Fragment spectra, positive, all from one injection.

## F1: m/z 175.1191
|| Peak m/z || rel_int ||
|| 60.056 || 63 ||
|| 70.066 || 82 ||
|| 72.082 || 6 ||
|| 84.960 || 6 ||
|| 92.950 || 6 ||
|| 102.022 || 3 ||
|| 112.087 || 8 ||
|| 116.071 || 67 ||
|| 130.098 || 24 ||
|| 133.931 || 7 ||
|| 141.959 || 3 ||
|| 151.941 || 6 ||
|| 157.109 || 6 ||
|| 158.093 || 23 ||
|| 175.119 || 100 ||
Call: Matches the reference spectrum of Arginine. Formula C6H14N4O2, ion [M+H]+, structure N=C(N)NCCCC(N)C(=O)O. tR 14.1 min.
Assigned peaks: 70.066 C4H8N+; 72.082 C4H10N+; 112.087 C5H10N3+; 116.071 C5H10NO2+ (*CCCC(N)C(=O)O); 130.098 C5H12N3O+; 157.109 C6H13N4O+; 158.093 C6H12N3O2+; 175.119 C6H15N4O2+ (precursor)

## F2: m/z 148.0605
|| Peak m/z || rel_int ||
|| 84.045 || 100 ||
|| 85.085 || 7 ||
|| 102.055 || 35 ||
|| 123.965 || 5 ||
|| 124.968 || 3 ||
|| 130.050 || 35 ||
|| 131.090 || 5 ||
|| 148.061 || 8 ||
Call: [M+H]+, C5H9NO4, NC(CCC(=O)O)C(=O)O, glutamic acid [level 2]. tR 11.5 min.
Assigned peaks: 84.045 C4H6NO+; 102.055 C4H8NO2+; 130.050 C5H8NO3+; 148.061 C5H10NO4+ (precursor)

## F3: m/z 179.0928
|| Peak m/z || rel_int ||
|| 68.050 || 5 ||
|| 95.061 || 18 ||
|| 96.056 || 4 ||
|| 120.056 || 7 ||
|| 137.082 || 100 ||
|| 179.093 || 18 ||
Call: C8H11N4O+; most likely C8H10N4O as [M+H]+. No structure assigned. (p = 0.91). tR 12.3 min.
Assigned peaks: 68.050 C4H6N+; 95.061 C5H7N2+; 96.056 C4H6N3+; 120.056 C6H6N3+; 137.082 C6H9N4+; 179.093 C8H11N4O+ (precursor)

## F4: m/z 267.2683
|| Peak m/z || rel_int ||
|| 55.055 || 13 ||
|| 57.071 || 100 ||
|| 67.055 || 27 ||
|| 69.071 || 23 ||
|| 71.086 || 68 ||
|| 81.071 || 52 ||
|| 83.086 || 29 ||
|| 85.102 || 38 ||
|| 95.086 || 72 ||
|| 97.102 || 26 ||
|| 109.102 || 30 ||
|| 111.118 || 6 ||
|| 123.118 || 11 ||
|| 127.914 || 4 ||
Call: Ion formula C18H35O+; adduct and structure open. (p = 1.00). tR 15.1 min.
Assigned peaks: 55.055 C4H7+; 57.071 C4H9+; 67.055 C5H7+; 69.071 C5H9+; 71.086 C5H11+; 81.071 C6H9+; 83.086 C6H11+; 85.102 C6H13+; 95.086 C7H11+; 97.102 C7H13+; 109.102 C8H13+; 111.118 C8H15+; 123.118 C9H15+

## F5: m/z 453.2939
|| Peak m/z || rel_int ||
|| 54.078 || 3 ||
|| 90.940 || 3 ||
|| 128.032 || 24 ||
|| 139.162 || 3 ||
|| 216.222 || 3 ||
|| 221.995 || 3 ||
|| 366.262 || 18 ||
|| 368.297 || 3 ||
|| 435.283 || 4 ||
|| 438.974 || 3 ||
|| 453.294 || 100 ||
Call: C22H42N2NaO6+; most likely C22H42N2O6 as [M+Na]+. No structure assigned. (p = 0.95). tR 11.1 min.
Assigned peaks: 128.032 C3H7NNaO3+; 366.262 C19H37NNaO4+; 435.283 C22H40N2NaO5+; 453.294 C22H42N2NaO6+ (precursor)
Candidates for C22H42N2O6 [M+Na]+, with the chance of each: N-3-hydroxy-13-methyl-hexadecanoyl glycyl-serine, CC(C)CCCCCCCCCCCC(O)CC(=O)NCC(=O)NC(CO)C(=O)O 9%; CCCCCCCCCCCCCCCC(=O)NC(CO)C(=O)NC(CO)C(=O)O (in silico) 4%; not listed 87%

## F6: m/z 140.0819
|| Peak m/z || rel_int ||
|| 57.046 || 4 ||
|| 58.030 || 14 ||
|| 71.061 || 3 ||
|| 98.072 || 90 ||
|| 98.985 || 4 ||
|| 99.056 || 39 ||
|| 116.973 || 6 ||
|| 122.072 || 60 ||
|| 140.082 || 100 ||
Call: Ion formula C6H10N3O+; adduct and structure open. (p = 1.00). tR 15.1 min.
Assigned peaks: 57.046 C2H5N2+; 58.030 C2H4NO+; 98.072 C4H8N3+; 99.056 C4H7N2O+; 122.072 C6H8N3+; 140.082 C6H10N3O+ (precursor)

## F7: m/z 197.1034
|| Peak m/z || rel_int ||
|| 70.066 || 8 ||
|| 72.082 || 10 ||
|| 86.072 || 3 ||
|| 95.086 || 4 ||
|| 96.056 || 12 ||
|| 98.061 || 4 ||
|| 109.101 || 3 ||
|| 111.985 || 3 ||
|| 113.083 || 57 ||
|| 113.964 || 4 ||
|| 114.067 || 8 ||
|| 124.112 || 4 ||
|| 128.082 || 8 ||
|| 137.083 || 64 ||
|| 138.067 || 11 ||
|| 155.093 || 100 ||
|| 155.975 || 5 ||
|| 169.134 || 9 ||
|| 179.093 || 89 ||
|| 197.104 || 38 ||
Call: C8H13N4O2+; most likely C8H12N4O2 as [M+H]+. No structure assigned. (p = 0.92). tR 15.1 min.
Assigned peaks: 70.066 C4H8N+; 72.082 C4H10N+; 96.056 C4H6N3+; 98.061 C5H8NO+; 113.083 C4H9N4+; 114.067 C4H8N3O+; 128.082 C5H10N3O+; 137.083 C6H9N4+; 138.067 C6H8N3O+; 155.093 C6H11N4O+; 179.093 C8H11N4O+; 197.104 C8H13N4O2+ (precursor)

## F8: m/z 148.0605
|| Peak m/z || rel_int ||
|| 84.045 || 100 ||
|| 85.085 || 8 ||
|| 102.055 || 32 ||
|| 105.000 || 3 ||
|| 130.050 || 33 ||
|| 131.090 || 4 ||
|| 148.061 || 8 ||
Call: C5H9NO4, seen as [M+H]+. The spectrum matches glutamic acid, O=C(O)CCC(N)C(=O)O (MSI level 2). tR 11.0 min.
Assigned peaks: 84.045 C4H6NO+; 102.055 C4H8NO2+; 130.050 C5H8NO3+; 148.061 C5H10NO4+ (precursor)

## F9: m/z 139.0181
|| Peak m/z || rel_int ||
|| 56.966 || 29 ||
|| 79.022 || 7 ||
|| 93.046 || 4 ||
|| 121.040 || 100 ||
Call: No confident match or formula. tR 13.9 min.

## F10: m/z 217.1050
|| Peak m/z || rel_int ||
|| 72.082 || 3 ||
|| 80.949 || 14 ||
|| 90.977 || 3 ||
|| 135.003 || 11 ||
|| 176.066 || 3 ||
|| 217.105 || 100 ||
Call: No confident match or formula. tR 12.3 min.

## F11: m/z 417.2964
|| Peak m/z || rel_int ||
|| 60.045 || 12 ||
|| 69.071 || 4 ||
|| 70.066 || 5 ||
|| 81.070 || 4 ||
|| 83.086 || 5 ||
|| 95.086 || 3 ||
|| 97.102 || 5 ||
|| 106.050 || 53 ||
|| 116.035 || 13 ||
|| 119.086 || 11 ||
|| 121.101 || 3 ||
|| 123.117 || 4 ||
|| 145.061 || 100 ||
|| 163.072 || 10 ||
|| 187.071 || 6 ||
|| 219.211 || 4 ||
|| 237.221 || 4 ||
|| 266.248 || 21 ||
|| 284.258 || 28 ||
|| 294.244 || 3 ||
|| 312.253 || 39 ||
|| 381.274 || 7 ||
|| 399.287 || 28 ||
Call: C21H41N2O6+; most likely C21H40N2O6 as [M+H]+. No structure assigned. (p = 0.98). tR 10.9 min.
Assigned peaks: 60.045 C2H6NO+; 69.071 C5H9+; 70.066 C4H8N+; 83.086 C6H11+; 97.102 C7H13+; 106.050 C3H8NO3+; 116.035 C4H6NO3+; 119.086 C9H11+; 123.117 C9H15+; 145.061 C5H9N2O3+; 163.072 C5H11N2O4+; 187.071 C7H11N2O4+; 266.248 C17H32NO+; 284.258 C17H34NO2+; 312.253 C18H34NO3+; 399.287 C21H39N2O5+
Candidates for C21H40N2O6 [M+H]+, with the chance of each: CCCCCCCCCCCCCC(O)CC(=O)NCC(=O)NC(CO)C(=O)O (in silico) 15%; CC(C)CCCCCCCCCCC(O)CC(=O)NCC(=O)NC(CO)C(=O)O (in silico) 6%; not listed 79%

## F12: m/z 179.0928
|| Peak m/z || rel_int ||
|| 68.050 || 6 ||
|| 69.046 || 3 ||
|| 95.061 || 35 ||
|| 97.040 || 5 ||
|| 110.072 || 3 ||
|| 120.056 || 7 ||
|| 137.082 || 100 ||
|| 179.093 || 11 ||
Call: C8H11N4O+; most likely C8H10N4O as [M+H]+. No structure assigned. (p = 0.91). tR 13.7 min.
Assigned peaks: 68.050 C4H6N+; 95.061 C5H7N2+; 97.040 C4H5N2O+; 120.056 C6H6N3+; 137.082 C6H9N4+; 179.093 C8H11N4O+ (precursor)

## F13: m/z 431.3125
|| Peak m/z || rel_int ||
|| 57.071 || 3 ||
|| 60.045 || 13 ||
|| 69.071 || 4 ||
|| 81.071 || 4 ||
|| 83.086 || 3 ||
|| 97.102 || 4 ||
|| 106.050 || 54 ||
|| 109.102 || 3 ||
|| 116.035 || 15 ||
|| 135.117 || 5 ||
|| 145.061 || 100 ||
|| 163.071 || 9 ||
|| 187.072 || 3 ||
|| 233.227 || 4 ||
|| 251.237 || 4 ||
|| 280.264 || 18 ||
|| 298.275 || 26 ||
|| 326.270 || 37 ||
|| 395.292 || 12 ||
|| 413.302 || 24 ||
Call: C22H43N2O6+; most likely C22H42N2O6 as [M+H]+. No structure assigned. (p = 1.00). tR 11.1 min.
Assigned peaks: 60.045 C2H6NO+; 97.102 C7H13+; 106.050 C3H8NO3+; 116.035 C4H6NO3+; 135.117 C10H15+; 145.061 C5H9N2O3+; 163.071 C5H11N2O4+; 280.264 C18H34NO+; 298.275 C18H36NO2+; 326.270 C19H36NO3+; 395.292 C22H39N2O4+; 413.302 C22H41N2O5+
Candidates for C22H42N2O6 [M+H]+, with the chance of each: N-3-hydroxy-13-methyl-hexadecanoyl glycyl-serine, CC(C)CCCCCCCCCCCC(O)CC(=O)NCC(=O)NC(CO)C(=O)O 30%; CCCCCCCCCCCCCCC(O)CC(=O)NCC(=O)NC(CO)C(=O)O (in silico) 3%; CCCC(C)CCCCCCCCCC(O)CC(=O)NCC(=O)NC(CO)C(=O)O 3%; not listed 64%

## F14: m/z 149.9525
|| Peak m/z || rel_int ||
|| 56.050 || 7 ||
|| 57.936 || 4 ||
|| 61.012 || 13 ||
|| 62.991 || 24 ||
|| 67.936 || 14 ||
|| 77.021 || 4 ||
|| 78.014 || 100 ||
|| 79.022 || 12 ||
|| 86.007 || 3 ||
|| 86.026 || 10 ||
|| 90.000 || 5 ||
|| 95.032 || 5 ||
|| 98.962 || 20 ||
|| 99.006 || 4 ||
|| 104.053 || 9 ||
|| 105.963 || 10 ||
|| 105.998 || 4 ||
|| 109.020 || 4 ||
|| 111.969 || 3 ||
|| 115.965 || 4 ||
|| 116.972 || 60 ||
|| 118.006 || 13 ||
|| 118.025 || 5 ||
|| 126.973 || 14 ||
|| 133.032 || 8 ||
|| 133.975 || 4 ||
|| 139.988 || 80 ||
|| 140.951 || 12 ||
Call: Unassigned. tR 14.1 min.

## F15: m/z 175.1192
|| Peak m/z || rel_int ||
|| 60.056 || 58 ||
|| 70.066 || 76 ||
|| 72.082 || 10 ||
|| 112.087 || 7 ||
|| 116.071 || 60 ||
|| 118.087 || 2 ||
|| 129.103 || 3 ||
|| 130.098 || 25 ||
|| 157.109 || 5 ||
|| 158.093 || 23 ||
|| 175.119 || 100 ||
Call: Arginine, C6H14N4O2, [M+H]+, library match (level 2). SMILES C(CNC(=N)N)CC(N)C(=O)O. tR 10.8 min.
Assigned peaks: 70.066 C4H8N+; 72.082 C4H10N+; 112.087 C5H10N3+; 116.071 C5H10NO2+ (*CCCC(N)C(=O)O); 130.098 C5H12N3O+; 157.109 C6H13N4O+; 158.093 C6H12N3O2+; 175.119 C6H15N4O2+ (precursor)

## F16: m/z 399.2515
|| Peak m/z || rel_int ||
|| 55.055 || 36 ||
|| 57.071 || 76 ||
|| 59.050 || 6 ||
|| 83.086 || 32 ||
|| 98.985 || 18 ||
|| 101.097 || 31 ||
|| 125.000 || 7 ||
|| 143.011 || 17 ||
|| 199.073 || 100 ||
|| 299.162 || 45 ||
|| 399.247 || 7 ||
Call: [M+H]+ of C18H39O7P: Tri(butoxyethyl)phosphate, CCCCOCCOP(=O)(OCCOCCCC)OCCOCCCC. Class: Organic phosphoric acids and derivatives. (p = 0.97). tR 11.1 min.
Assigned peaks: 55.055 C4H7+; 57.071 C4H9+ (*CCCC); 59.050 C3H7O+; 83.086 C6H11+; 98.985 H4O4P+; 101.097 C6H13O+ (*CCOCCCC); 125.000 C2H6O4P+; 143.011 C2H8O5P+; 199.073 C6H16O5P+; 299.162 C12H28O6P+ (*OP(=O)(OCCOCCCC)OCCOCCCC)
Candidates for C18H39O7P [M+H]+, with the chance of each: Tri(butoxyethyl)phosphate, CCCCOCCOP(=O)(OCCOCCCC)OCCOCCCC 97%; not listed 3%

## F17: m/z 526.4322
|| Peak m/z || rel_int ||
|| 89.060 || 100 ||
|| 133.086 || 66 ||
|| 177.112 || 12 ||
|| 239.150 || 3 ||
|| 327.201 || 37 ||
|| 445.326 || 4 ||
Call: C27H60NO8+; most likely C27H56O8 as [M+NH4]+. No structure assigned. (p = 0.99). tR 11.7 min.
Assigned peaks: 327.201 C14H31O8+
Candidates for C27H56O8 [M+NH4]+, with the chance of each: CCCCCCCCCCCCCOCCOCCOCCOCCOCCOCCOCCO 19%; CCCCCCCCCCCC(C)OCCOCCOCCOCCOCCOCCOCCO (in silico) 10%; not listed 71%

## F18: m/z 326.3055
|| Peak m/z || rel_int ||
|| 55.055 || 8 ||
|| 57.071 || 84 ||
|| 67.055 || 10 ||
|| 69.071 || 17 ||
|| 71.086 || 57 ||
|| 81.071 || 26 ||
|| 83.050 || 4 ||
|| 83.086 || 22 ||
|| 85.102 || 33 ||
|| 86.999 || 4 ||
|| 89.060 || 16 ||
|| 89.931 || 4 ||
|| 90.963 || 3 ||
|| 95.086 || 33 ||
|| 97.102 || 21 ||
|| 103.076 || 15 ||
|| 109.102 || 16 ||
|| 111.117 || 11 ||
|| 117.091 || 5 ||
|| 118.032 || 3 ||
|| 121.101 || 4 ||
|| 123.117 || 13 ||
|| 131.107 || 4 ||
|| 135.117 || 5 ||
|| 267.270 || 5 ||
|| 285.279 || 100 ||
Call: Ion formula C20H40NO2+; adduct and structure open. (p = 0.99). tR 15.1 min.
Assigned peaks: 55.055 C4H7+; 57.071 C4H9+; 67.055 C5H7+; 69.071 C5H9+; 71.086 C5H11+; 81.071 C6H9+; 83.086 C6H11+; 85.102 C6H13+; 95.086 C7H11+; 97.102 C7H13+; 103.076 C5H11O2+; 109.102 C8H13+; 111.117 C8H15+; 117.091 C6H13O2+; 123.117 C9H15+; 131.107 C7H15O2+; 135.117 C10H15+; 285.279 C18H37O2+

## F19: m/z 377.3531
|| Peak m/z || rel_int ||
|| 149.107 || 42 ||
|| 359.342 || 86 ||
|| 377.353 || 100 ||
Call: Ion formula C24H45N2O+; adduct and structure open. (p = 0.99). tR 10.8 min.
Assigned peaks: 149.107 C9H13N2+; 359.342 C24H43N2+; 377.353 C24H45N2O+ (precursor)

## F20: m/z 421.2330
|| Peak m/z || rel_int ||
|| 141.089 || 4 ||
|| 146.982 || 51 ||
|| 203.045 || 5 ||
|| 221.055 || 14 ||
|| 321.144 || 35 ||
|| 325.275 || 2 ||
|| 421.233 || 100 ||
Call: C18H39NaO7P+; most likely C18H39O7P as [M+Na]+. No structure assigned. (p = 1.00). tR 11.2 min.
Assigned peaks: 141.089 C6H14NaO2+; 146.982 C2H5NaO4P+; 203.045 C6H13NaO4P+; 221.055 C6H15NaO5P+; 321.144 C12H27NaO6P+; 421.233 C18H39NaO7P+ (precursor)
Candidates for C18H39O7P [M+Na]+, with the chance of each: Tri(butoxyethyl)phosphate, CCCCOCCOP(=O)(OCCOCCCC)OCCOCCCC 17%; not listed 83%

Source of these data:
Organism or sample type: Bacteroides vulgatus
Mass spectrometer: Q Exactive
Extract: methanol-water 1:1
Method: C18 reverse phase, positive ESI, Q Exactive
Time: 18 h
Strain: ATCC 8482
Treatment: no chemical mixture (control)
Dataset: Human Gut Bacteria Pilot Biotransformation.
Tags: biotransformation, hamburger
